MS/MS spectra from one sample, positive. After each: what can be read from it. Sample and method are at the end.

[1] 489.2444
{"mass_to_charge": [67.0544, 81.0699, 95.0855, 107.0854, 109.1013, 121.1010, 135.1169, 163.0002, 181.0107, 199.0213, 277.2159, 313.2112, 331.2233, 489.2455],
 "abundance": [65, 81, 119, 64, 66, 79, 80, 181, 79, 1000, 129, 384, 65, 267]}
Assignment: [M+Na]+ of C25H38O8: Androsterone glucuronide, CC12CCC3C(CCC4CC(OC5OC(C(=O)O)C(O)C(O)C5O)CCC43C)C1CCC2=O, or an isomer much like it. Confidence 0.97. Retention 4.5 min.
Fragment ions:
  67.0544 C5H7+
  81.0699 C6H9+
  95.0855 C7H11+
  107.0854 C8H11+
  109.1013 C8H13+
  121.1010 C9H13+
  135.1169 C10H15+
  163.0002 C6H4NaO4+
  181.0107 C6H6NaO5+
  199.0213 C6H8NaO6+
  277.2159 C18H29O2+
  331.2233 C19H32NaO3+
  489.2455 precursor
Ranked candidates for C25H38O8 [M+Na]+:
  Androsterone glucuronide, CC12CCC3C(CCC4CC(OC5OC(C(=O)O)C(O)C(O)C5O)CCC43C)C1CCC2=O: 49%
  5alpha-dihydrotestosterone 17-O-(beta-glucuronate), CC12CCC(=O)CC1CCC1C2CCC2(C)C(OC3OC(C(=O)O)C(O)C(O)C3O)CCC12: 5%
  not listed: 46%

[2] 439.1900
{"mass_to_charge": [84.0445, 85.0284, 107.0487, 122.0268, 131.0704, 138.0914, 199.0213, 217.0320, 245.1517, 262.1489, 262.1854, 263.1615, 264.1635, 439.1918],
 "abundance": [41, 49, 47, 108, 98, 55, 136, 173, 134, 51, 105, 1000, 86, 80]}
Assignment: Likely formula C20H32O9 ([M+Na]+, ion C20H32NaO9+). Confidence 0.97. Retention 4.1 min.
Fragment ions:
  85.0284 C4H5O2+
  107.0487 C7H7O+
  131.0704 C6H11O3+
  199.0213 C6H8NaO6+
  217.0320 C6H10NaO7+
  245.1517 C14H22NaO2+
  263.1615 C14H24NaO3+
  439.1918 precursor

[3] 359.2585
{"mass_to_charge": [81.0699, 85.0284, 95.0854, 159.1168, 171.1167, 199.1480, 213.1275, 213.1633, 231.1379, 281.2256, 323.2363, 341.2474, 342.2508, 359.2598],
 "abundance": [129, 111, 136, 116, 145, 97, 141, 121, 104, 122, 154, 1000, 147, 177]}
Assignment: Composition C23H35O3+; not identified further. Confidence 1.00. Retention 4.6 min.
Fragment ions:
  81.0699 C6H9+
  85.0284 C4H5O2+
  95.0854 C7H11+
  159.1168 C12H15+
  171.1167 C13H15+
  199.1480 C15H19+
  213.1275 C15H17O+
  213.1633 C16H21+
  231.1379 C15H19O2+
  281.2256 C21H29+ loss of C2H6O3
  323.2363 C23H31O+ loss of 2 H2O
  341.2474 C23H33O2+ loss of H2O
  359.2598 precursor

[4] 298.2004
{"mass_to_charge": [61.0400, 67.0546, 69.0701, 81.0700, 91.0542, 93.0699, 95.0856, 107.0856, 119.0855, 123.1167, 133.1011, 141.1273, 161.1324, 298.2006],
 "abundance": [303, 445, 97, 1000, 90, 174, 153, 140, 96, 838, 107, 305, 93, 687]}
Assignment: Level 4: C16H27NO4 | [M+H]+. Retention 4.4 min.
Fragment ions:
  67.0546 C5H7+
  69.0701 C5H9+
  81.0700 C6H9+
  91.0542 C7H7+
  93.0699 C7H9+
  95.0856 C7H11+
  107.0856 C8H11+
  119.0855 C9H11+
  123.1167 C9H15+
  133.1011 C10H13+
  141.1273 C9H17O+
  161.1324 C12H17+
  298.2006 precursor

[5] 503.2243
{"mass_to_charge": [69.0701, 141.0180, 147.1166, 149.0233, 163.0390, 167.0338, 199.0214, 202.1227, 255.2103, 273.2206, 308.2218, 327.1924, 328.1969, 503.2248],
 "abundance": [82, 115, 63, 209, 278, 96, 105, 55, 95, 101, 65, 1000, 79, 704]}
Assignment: Likely formula C25H36O9 ([M+Na]+, ion C25H36NaO9+). Confidence 0.92. Retention 4.0 min.
Fragment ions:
  69.0701 C5H9+
  141.0180 C6H5O4+
  147.1166 C11H15+
  149.0233 C8H5O3+
  163.0390 C9H7O3+
  167.0338 C8H7O4+
  199.0214 C6H8NaO6+
  255.2103 C19H27+
  273.2206 C19H29O+
  327.1924 C19H28NaO3+
  503.2248 precursor

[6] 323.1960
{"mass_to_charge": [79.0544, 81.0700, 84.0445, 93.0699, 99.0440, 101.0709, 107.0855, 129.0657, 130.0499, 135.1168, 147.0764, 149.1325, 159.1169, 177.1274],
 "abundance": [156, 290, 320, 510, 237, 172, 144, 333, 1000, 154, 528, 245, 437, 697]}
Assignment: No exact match. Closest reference: FA 11:2 amide of glutamine ([M+H]+ 311.1965), shifted by +12.0000 (+C). So [M+H]+ of C17H26N2O4. The link is tentative. Retention 4.2 min.
Fragment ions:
  79.0544 C6H7+
  81.0700 C6H9+
  84.0445 C4H6NO+
  93.0699 C7H9+
  101.0709 C4H9N2O+
  107.0855 C8H11+
  129.0657 C5H9N2O2+
  130.0499 C5H8NO3+
  135.1168 C10H15+
  147.0764 C5H11N2O3+
  149.1325 C11H17+
  159.1169 C12H15+
  177.1274 C12H17O+

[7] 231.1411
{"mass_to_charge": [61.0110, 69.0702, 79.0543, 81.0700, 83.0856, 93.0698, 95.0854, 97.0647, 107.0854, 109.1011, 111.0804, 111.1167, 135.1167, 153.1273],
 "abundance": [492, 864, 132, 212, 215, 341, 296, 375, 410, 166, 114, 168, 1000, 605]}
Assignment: Composition C12H23O2S+; not identified further. Confidence 0.99. Retention 4.1 min.
Fragment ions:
  61.0110 C2H5S+
  69.0702 C5H9+
  79.0543 C6H7+
  81.0700 C6H9+
  83.0856 C6H11+
  93.0698 C7H9+
  95.0854 C7H11+
  97.0647 C6H9O+
  107.0854 C8H11+
  109.1011 C8H13+
  111.0804 C7H11O+
  111.1167 C8H15+
  135.1167 C10H15+ loss of C2H8O2S
  153.1273 C10H17O+ loss of C2H6OS

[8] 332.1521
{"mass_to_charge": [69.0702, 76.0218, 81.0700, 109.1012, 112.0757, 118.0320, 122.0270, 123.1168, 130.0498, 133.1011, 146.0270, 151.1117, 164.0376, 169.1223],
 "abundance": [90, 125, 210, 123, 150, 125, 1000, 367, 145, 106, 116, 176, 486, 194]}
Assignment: Likely formula C15H25NO5S ([M+H]+, ion C15H26NO5S+). Likely class: Carboxylic acids and derivatives. Confidence 0.86. Retention 4.2 min.
Fragment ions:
  69.0702 C5H9+
  76.0218 C2H6NS+
  81.0700 C6H9+
  109.1012 C8H13+
  112.0757 C6H10NO+
  118.0320 C4H8NOS+
  122.0270 C3H8NO2S+
  123.1168 C9H15+
  130.0498 C5H8NO3+
  133.1011 C10H13+
  146.0270 C5H8NO2S+
  151.1117 C10H15O+
  164.0376 C5H10NO3S+
  169.1223 C10H17O2+

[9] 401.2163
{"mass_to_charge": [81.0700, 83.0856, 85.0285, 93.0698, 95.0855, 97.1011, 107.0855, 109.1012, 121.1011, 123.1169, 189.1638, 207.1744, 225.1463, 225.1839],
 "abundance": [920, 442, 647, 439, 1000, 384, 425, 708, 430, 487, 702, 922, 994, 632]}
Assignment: Composition C20H33O8+; not identified further. Confidence 0.91. Retention 4.2 min.
Fragment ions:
  81.0700 C6H9+
  83.0856 C6H11+
  85.0285 C4H5O2+
  93.0698 C7H9+
  95.0855 C7H11+
  97.1011 C7H13+
  107.0855 C8H11+
  109.1012 C8H13+
  121.1011 C9H13+
  123.1169 C9H15+
  189.1638 C14H21+
  207.1744 C14H23O+
  225.1839 C14H25O2+

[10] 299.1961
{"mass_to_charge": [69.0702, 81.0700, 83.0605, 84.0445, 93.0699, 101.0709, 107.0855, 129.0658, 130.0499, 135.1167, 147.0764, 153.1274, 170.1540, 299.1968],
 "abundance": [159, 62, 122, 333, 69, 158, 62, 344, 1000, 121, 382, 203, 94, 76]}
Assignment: Composition C15H27N2O4+; not identified further. Confidence 1.00. Retention 4.1 min.
Fragment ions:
  69.0702 C5H9+
  81.0700 C6H9+
  83.0605 C4H7N2+
  84.0445 C4H6NO+
  93.0699 C7H9+
  101.0709 C4H9N2O+
  107.0855 C8H11+
  129.0658 C5H9N2O2+
  130.0499 C5H8NO3+
  135.1167 C10H15+
  147.0764 C5H11N2O3+
  153.1274 C10H17O+
  170.1540 C10H20NO+
  299.1968 precursor

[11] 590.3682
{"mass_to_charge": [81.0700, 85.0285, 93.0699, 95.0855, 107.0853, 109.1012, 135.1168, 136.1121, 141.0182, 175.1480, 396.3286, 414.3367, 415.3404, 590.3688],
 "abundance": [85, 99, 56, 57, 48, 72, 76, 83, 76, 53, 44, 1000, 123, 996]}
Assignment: Likely formula C33H51NO8 ([M+H]+, ion C33H52NO8+). Confidence 0.91. Retention 4.1 min.
Fragment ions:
  81.0700 C6H9+
  85.0285 C4H5O2+
  93.0699 C7H9+
  95.0855 C7H11+
  107.0853 C8H11+
  109.1012 C8H13+
  135.1168 C10H15+
  136.1121 C9H14N+
  141.0182 C6H5O4+
  175.1480 C13H19+
  414.3367 C27H44NO2+
  590.3688 precursor

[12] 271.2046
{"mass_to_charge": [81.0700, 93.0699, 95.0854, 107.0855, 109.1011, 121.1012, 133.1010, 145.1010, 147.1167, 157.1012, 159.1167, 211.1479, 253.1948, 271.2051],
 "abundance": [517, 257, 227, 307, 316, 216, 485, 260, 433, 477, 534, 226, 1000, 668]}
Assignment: Composition C19H27O+; not identified further. Likely class: Steroids and steroid derivatives. Confidence 1.00. Retention 4.4 min.
Fragment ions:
  81.0700 C6H9+
  93.0699 C7H9+
  95.0854 C7H11+
  107.0855 C8H11+
  109.1011 C8H13+
  121.1012 C9H13+
  133.1010 C10H13+
  145.1010 C11H13+
  147.1167 C11H15+
  157.1012 C12H13+
  159.1167 C12H15+
  211.1479 C16H19+ loss of C3H8O
  253.1948 C19H25+ loss of H2O
  271.2051 precursor

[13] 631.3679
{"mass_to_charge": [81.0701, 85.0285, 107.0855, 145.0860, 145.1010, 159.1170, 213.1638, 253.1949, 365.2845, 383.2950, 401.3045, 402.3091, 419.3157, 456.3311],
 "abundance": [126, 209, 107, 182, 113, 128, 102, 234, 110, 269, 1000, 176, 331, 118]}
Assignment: Likely formula C32H54O12 ([M+H]+, ion C32H55O12+). Likely class: Steroids and steroid derivatives. Confidence 0.92. Retention 4.1 min.
Fragment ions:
  81.0701 C6H9+
  85.0285 C4H5O2+
  107.0855 C8H11+
  145.0860 C7H13O3+
  145.1010 C11H13+
  159.1170 C12H15+
  213.1638 C16H21+
  253.1949 C19H25+
  401.3045 C26H41O3+
  419.3157 C26H43O4+

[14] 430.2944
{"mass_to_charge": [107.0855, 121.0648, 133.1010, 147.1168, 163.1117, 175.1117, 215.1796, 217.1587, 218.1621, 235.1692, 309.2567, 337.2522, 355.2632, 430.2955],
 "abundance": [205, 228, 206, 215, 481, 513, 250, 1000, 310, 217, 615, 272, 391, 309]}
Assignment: Composition C26H40NO4+; not identified further. Likely class: Steroids and steroid derivatives. Confidence 1.00. Retention 4.2 min.
Fragment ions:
  107.0855 C8H11+
  121.0648 C8H9O+
  133.1010 C10H13+
  147.1168 C11H15+
  163.1117 C11H15O+
  175.1117 C12H15O+
  215.1796 C16H23+
  217.1587 C15H21O+
  235.1692 C15H23O2+
  309.2567 C23H33+
  337.2522 C24H33O+ loss of C2H7NO3
  355.2632 C24H35O2+ loss of C2H5NO2
  430.2955 precursor

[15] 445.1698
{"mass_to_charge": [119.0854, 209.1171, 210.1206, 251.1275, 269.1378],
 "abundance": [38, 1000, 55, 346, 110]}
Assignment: Likely formula C20H28O11 ([M+H]+, ion C20H29O11+). Confidence 0.90. Retention 4.5 min.
Fragment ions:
  209.1171 C12H17O3+
  251.1275 C14H19O4+
  269.1378 C14H21O5+
Ranked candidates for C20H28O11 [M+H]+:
  CCCCCc1oc(CCC(=O)OC2OC(C(=O)O)C(O)C(O)C2O)c(C(=O)O)c1C (in silico): 11%
  not listed: 89%

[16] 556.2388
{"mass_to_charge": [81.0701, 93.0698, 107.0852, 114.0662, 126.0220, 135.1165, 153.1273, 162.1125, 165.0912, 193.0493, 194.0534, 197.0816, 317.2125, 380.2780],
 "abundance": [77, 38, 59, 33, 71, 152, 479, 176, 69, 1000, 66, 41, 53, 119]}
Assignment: Likely formula C26H34O12 ([M+NH4]+, ion C26H38NO12+). Confidence 0.95. Retention 4.3 min.
Fragment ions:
  81.0701 C6H9+
  107.0852 C8H11+
  135.1165 C10H15+
  153.1273 C10H17O+
  162.1125 C7H16NO3+
  165.0912 C10H13O2+
  193.0493 C10H9O4+
  197.0816 C10H13O4+
  317.2125 C20H29O3+

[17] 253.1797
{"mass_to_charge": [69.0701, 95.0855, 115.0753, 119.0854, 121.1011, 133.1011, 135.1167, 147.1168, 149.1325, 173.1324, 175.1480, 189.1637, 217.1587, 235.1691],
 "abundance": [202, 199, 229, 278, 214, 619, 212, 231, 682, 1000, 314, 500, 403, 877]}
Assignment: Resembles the [M+H]+ spectrum of parthenolide (C=C1C(=O)OC2C1CCC(C)=CCCC1(C)OC21, m/z 249.1485); the precursor differs by +H4. So [M+H]+ of C15H24O3. The link is tentative. Retention 4.2 min.
Fragment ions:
  69.0701 C5H9+
  95.0855 C7H11+
  119.0854 C9H11+
  121.1011 C9H13+
  133.1011 C10H13+
  135.1167 C10H15+
  147.1168 C11H15+
  149.1325 C11H17+
  175.1480 C13H19+ loss of C2H6O3
  189.1637 C14H21+ loss of CH2O2 + H2O
  217.1587 C15H21O+ loss of 2 H2O
  235.1691 C15H23O2+ loss of H2O

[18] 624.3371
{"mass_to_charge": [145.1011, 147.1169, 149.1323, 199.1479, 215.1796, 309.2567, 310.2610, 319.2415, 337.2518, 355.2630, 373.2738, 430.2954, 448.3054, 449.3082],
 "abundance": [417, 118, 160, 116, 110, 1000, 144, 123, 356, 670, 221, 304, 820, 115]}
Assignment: Likely formula C32H49NO11 ([M+H]+, ion C32H50NO11+). Likely class: Steroids and steroid derivatives. Confidence 0.94. Retention 4.3 min.
Fragment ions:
  145.1011 C11H13+
  147.1169 C11H15+
  149.1323 C11H17+
  199.1479 C15H19+
  215.1796 C16H23+
  309.2567 C23H33+
  319.2415 C24H31+
  337.2518 C24H33O+
  355.2630 C24H35O2+
  373.2738 C24H37O3+
  430.2954 C26H40NO4+
  448.3054 C26H42NO5+

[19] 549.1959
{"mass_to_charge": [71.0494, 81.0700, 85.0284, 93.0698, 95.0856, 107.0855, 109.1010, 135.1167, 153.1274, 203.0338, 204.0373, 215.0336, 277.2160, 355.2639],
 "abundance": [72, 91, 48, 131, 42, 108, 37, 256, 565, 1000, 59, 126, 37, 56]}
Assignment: Likely formula C27H32O12 ([M+H]+, ion C27H33O12+). Confidence 0.98. Retention 4.4 min.
Fragment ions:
  71.0494 C4H7O+
  81.0700 C6H9+
  85.0284 C4H5O2+
  93.0698 C7H9+
  95.0856 C7H11+
  107.0855 C8H11+
  135.1167 C10H15+
  153.1274 C10H17O+
  203.0338 C11H7O4+
  215.0336 C12H7O4+

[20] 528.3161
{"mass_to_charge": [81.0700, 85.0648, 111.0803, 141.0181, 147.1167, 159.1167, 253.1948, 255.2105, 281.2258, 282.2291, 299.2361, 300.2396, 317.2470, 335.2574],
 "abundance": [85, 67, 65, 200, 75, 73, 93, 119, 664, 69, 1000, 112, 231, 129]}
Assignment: Likely formula C27H42O9 ([M+NH4]+, ion C27H46NO9+). Confidence 0.99. Retention 4.3 min.
Fragment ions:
  81.0700 C6H9+
  85.0648 C5H9O+
  111.0803 C7H11O+
  141.0181 C6H5O4+
  147.1167 C11H15+
  159.1167 C12H15+
  253.1948 C19H25+
  255.2105 C19H27+
  281.2258 C21H29+
  299.2361 C21H31O+
  317.2470 C21H33O2+
  335.2574 C21H35O3+

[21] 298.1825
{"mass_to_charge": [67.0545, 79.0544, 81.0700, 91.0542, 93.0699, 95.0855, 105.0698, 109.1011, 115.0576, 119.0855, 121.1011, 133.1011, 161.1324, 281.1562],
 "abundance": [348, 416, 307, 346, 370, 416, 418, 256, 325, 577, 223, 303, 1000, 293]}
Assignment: Precursor ion composition C16H28NO2S+; no structure assigned. Retention 4.6 min.
Fragment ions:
  67.0545 C5H7+
  79.0544 C6H7+
  81.0700 C6H9+
  91.0542 C7H7+
  93.0699 C7H9+
  95.0855 C7H11+
  105.0698 C8H9+
  109.1011 C8H13+
  115.0576 C6H11S+
  119.0855 C9H11+
  121.1011 C9H13+
  133.1011 C10H13+
  161.1324 C12H17+
  281.1562 C16H25O2S+ loss of NH3

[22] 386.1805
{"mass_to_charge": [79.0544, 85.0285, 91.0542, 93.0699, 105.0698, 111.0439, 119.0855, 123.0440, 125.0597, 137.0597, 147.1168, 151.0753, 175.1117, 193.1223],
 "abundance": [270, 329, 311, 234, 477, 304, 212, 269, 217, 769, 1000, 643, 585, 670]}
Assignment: Likely formula C18H24O8 ([M+NH4]+, ion C18H28NO8+). Likely class: Organooxygen compounds. Confidence 0.96. Retention 4.2 min.
Fragment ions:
  79.0544 C6H7+
  85.0285 C4H5O2+
  91.0542 C7H7+
  93.0699 C7H9+
  105.0698 C8H9+
  111.0439 C6H7O2+
  119.0855 C9H11+
  123.0440 C7H7O2+
  125.0597 C7H9O2+
  137.0597 C8H9O2+
  147.1168 C11H15+
  151.0753 C9H11O2+
  175.1117 C12H15O+
  193.1223 C12H17O2+

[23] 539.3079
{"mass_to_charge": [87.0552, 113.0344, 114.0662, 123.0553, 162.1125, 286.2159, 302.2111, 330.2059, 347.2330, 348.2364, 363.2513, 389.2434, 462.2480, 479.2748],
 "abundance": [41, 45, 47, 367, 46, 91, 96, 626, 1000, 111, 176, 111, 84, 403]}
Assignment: Unassigned. Retention 4.4 min.

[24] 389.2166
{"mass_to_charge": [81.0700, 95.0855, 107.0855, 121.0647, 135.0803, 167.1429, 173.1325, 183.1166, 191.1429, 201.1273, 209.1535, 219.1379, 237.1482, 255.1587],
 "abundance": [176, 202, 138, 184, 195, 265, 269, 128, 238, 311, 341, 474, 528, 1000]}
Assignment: Likely formula C19H32O8 ([M+H]+, ion C19H33O8+). Confidence 0.97. Retention 4.2 min.
Fragment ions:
  81.0700 C6H9+
  95.0855 C7H11+
  107.0855 C8H11+
  121.0647 C8H9O+
  135.0803 C9H11O+
  167.1429 C11H19O+
  173.1325 C13H17+
  183.1166 C14H15+
  191.1429 C13H19O+
  201.1273 C14H17O+
  209.1535 C13H21O2+
  237.1482 C14H21O3+
  255.1587 C14H23O4+

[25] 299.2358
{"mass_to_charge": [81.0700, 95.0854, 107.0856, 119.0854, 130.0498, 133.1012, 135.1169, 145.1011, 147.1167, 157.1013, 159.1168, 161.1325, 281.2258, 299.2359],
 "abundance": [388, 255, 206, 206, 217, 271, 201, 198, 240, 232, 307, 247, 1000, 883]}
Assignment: Level 4: C21H31O+. Co-elutes with scan 20, which gives this ion as a fragment: possibly formed in the source. Retention 4.3 min.
Fragment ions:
  81.0700 C6H9+
  95.0854 C7H11+
  107.0856 C8H11+
  119.0854 C9H11+
  133.1012 C10H13+
  135.1169 C10H15+
  145.1011 C11H13+
  147.1167 C11H15+
  157.1013 C12H13+
  159.1168 C12H15+
  161.1325 C12H17+
  281.2258 C21H29+ loss of H2O
  299.2359 precursor

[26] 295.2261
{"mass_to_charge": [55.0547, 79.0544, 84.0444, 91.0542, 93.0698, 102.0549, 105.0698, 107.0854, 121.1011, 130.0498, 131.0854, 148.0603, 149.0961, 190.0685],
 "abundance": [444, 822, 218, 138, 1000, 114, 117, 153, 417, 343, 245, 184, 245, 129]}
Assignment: Composition C18H31O3+; not identified further. Confidence 0.99. Retention 4.1 min.
Fragment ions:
  55.0547 C4H7+
  79.0544 C6H7+
  91.0542 C7H7+
  93.0698 C7H9+
  105.0698 C8H9+
  107.0854 C8H11+
  121.1011 C9H13+
  131.0854 C10H11+
  149.0961 C10H13O+

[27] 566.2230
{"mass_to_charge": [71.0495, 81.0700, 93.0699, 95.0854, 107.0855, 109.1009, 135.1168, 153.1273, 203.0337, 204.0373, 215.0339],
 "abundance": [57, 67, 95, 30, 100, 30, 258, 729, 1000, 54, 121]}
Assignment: Likely formula C27H32O12 ([M+NH4]+, ion C27H36NO12+). Likely class: Fatty Acyls. Confidence 1.00. Retention 4.3 min.
Fragment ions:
  71.0495 C4H7O+
  81.0700 C6H9+
  93.0699 C7H9+
  107.0855 C8H11+
  135.1168 C10H15+
  153.1273 C10H17O+
  203.0337 C11H7O4+
  215.0339 C12H7O4+

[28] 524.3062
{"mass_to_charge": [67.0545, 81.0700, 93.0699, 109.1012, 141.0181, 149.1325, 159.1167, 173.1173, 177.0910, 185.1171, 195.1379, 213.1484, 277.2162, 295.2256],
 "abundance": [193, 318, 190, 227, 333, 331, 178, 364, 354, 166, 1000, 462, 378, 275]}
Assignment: Likely formula C24H42O11 ([M+NH4]+, ion C24H46NO11+). Likely class: Fatty Acyls. Confidence 0.97. Retention 4.1 min.
Fragment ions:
  67.0545 C5H7+
  81.0700 C6H9+
  93.0699 C7H9+
  109.1012 C8H13+
  141.0181 C6H5O4+
  149.1325 C11H17+
  159.1167 C12H15+
  173.1173 C9H17O3+
  177.0910 C11H13O2+
  185.1171 C10H17O3+
  195.1379 C12H19O2+
  213.1484 C12H21O3+
  277.2162 C18H29O2+
  295.2256 C18H31O3+

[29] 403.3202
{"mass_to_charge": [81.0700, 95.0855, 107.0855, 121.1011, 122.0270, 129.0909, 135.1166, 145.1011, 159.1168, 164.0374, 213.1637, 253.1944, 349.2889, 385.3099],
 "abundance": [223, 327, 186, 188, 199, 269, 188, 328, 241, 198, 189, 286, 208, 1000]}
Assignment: Composition C26H43O3+; not identified further. Likely class: Steroids and steroid derivatives. Confidence 1.00. Retention 4.5 min.
Fragment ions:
  81.0700 C6H9+
  95.0855 C7H11+
  107.0855 C8H11+
  121.1011 C9H13+
  129.0909 C7H13O2+
  135.1166 C10H15+
  145.1011 C11H13+
  159.1168 C12H15+
  213.1637 C16H21+
  349.2889 C26H37+ loss of 3 H2O
  385.3099 C26H41O2+ loss of H2O

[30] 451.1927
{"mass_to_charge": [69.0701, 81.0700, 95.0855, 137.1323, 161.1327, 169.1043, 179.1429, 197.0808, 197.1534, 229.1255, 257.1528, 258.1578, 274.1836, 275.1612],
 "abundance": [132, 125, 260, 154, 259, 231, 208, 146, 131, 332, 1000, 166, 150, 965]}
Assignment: Likely formula C21H32O9 ([M+Na]+, ion C21H32NaO9+). Confidence 0.93. Retention 4.1 min.
Fragment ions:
  69.0701 C5H9+
  81.0700 C6H9+
  95.0855 C7H11+
  137.1323 C10H17+
  161.1327 C12H17+
  179.1429 C12H19O+
  197.0808 C10H13O4+
  197.1534 C12H21O2+
  257.1528 C17H21O2+
  275.1612 C15H24NaO3+

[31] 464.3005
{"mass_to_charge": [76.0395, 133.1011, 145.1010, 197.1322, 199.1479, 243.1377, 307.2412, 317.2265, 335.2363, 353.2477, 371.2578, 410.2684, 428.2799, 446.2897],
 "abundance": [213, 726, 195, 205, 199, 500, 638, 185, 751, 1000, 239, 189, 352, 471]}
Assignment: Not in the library, but it fragments like a known compound (CC(CCC(=O)OCCN)C1CCC2C3C(O)CC4CC(O)CCC4(C)C3CC(=O)C12C) offset by +13.9793 = +O -H2. So [M+H]+ of C26H41NO6. Most simply CH2 oxidized to a carbonyl, position undetermined. The link is tentative. Retention 4.2 min.
Fragment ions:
  76.0395 C2H6NO2+
  133.1011 C10H13+
  197.1322 C15H17+
  199.1479 C15H19+
  243.1377 C16H19O2+
  307.2412 C23H31+
  317.2265 C24H29+
  335.2363 C24H31O+
  353.2477 C24H33O2+
  371.2578 C24H35O3+ loss of C2H7NO3
  410.2684 C26H36NO3+ loss of 3 H2O
  428.2799 C26H38NO4+ loss of 2 H2O
  446.2897 C26H40NO5+ loss of H2O

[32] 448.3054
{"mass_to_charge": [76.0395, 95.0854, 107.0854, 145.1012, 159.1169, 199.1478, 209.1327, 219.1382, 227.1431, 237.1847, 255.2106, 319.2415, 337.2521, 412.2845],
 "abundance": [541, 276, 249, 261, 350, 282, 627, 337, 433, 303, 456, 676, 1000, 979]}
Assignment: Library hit: glycocholic acid; C26H43NO6; [M+H-H2O]+; CC(CCC(=O)NCC(=O)O)C1CCC2C3C(O)CC4CC(O)CCC4(C)C3CC(O)C12C. (Lipids and lipid-like molecules / Steroids and steroid derivatives). Retention 4.1 min.
Fragment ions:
  76.0395 C2H6NO2+
  95.0854 C7H11+
  107.0854 C8H11+
  145.1012 C11H13+
  159.1169 C12H15+
  199.1478 C15H19+
  209.1327 C16H17+
  227.1431 C16H19O+
  319.2415 C24H31+
  337.2521 C24H33O+
  412.2845 C26H38NO3+ loss of 2 H2O

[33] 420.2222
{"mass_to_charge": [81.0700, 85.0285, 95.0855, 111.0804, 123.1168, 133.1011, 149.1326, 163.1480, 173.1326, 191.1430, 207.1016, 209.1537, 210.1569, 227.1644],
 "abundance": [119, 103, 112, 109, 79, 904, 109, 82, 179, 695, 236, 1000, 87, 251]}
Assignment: Likely formula C19H30O9 ([M+NH4]+, ion C19H34NO9+). Confidence 0.96. Retention 4.0 min.
Fragment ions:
  81.0700 C6H9+
  85.0285 C4H5O2+
  95.0855 C7H11+
  111.0804 C7H11O+
  123.1168 C9H15+
  133.1011 C10H13+
  149.1326 C11H17+
  163.1480 C12H19+
  173.1326 C13H17+
  191.1430 C13H19O+
  207.1016 C12H15O3+
  209.1537 C13H21O2+
  227.1644 C13H23O3+

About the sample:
Organism: Homo sapiens
Acquired on: Q Exactive
Preparation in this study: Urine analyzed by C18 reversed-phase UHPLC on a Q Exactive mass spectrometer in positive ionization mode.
Sample: clinical group: healthy; material: urine; method: C18 RP-UHPLC positive mode, Q Exactive
Project: SEED Grants - - Urine
